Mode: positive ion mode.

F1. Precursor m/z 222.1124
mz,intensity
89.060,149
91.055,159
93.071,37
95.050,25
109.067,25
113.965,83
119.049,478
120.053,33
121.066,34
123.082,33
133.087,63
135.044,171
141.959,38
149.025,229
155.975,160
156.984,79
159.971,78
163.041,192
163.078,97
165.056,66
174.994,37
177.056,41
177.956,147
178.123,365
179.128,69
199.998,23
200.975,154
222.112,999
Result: Likely formula C12H15NO3 ([M+H]+, ion C12H16NO3+). (p = 0.92). Observed at 2.6 min.

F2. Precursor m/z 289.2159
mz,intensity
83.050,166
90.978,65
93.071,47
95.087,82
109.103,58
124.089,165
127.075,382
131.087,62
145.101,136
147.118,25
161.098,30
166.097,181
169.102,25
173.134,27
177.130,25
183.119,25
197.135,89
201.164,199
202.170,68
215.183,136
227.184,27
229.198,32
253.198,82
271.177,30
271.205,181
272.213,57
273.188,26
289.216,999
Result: The ion is C19H29O2+. (p = 0.94). Observed at 5.1 min.

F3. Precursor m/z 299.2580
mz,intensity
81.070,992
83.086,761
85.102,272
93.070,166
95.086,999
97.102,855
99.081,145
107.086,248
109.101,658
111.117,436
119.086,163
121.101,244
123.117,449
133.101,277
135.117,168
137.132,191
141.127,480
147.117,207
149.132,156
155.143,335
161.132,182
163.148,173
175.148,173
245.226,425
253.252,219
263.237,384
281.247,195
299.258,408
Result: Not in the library, but it fragments like FA 18:2 offset by +18.0106 = +H2O. (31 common, 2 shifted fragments) That gives C18H35O3+. Most simply water added: a hydrated form, or a less dehydrated ion of the same compound, position undetermined. Treat the relationship as a lead only. Observed at 5.5 min.

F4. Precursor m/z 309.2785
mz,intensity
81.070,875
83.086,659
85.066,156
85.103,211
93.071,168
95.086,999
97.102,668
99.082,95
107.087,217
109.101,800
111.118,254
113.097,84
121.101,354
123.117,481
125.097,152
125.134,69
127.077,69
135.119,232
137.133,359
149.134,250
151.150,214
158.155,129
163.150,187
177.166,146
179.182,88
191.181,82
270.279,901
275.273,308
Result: The ion is C20H37O2+. (p = 1.00). Observed at 5.7 min.

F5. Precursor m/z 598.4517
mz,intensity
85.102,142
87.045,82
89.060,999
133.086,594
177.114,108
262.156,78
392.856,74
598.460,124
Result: Likely formula C30H60O10 ([M+NH4]+, ion C30H64NO10+). Likely class: Carboxylic acids and derivatives. (p = 0.96). Observed at 5.8 min.
Ranked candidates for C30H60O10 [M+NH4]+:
- CCCCCCCCCCCCCC(=O)OCCOCCOCCOCCOCCOCCOCCOCCO 22%
- none of these 78%

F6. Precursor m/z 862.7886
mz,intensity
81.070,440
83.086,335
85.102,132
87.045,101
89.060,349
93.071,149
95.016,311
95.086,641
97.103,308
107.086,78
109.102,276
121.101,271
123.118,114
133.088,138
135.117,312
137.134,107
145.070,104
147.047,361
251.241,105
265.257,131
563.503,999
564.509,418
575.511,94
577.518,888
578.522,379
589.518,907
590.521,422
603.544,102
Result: Level 3: TG 51:2 | C54H100O6 | [M+NH4]+. Observed at 6.1 min.

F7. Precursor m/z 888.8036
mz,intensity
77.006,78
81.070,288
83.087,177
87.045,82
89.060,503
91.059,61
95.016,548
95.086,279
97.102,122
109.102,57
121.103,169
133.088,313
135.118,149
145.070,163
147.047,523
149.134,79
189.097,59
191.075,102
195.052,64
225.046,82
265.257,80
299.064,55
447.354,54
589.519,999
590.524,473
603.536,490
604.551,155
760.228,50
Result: Lipid: TG 53:3 (C56H102O6, [M+NH4]+). Observed at 6.2 min.

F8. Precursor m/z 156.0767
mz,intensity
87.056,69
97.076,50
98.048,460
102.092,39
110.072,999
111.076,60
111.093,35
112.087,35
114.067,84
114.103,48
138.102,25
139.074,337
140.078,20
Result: Likely formula C6H9N3O2 ([M+H]+, ion C6H10N3O2+). (p = 0.80). Observed at 6.6 min.

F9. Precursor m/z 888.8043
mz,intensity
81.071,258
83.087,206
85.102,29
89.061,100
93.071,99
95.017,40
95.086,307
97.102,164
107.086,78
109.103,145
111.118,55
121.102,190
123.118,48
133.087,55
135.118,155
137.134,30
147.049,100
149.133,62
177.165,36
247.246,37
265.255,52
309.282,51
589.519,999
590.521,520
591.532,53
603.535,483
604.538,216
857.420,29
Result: triacylglycerol; TG 53:3; C56H102O6; [M+NH4]+. Observed at 6.8 min.

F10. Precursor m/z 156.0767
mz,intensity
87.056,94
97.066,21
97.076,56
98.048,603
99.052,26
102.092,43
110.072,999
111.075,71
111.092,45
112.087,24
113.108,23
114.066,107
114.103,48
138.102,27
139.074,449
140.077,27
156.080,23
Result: Likely formula C6H9N3O2 ([M+H]+, ion C6H10N3O2+). (p = 0.80). Observed at 7.5 min.

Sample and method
Listed for the study as a whole: Homo sapiens, environmental samples
Mass spectrometer: Orbitrap (Q-Exactive)
Study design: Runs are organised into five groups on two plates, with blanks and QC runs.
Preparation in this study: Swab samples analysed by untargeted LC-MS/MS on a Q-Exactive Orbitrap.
Material: swab
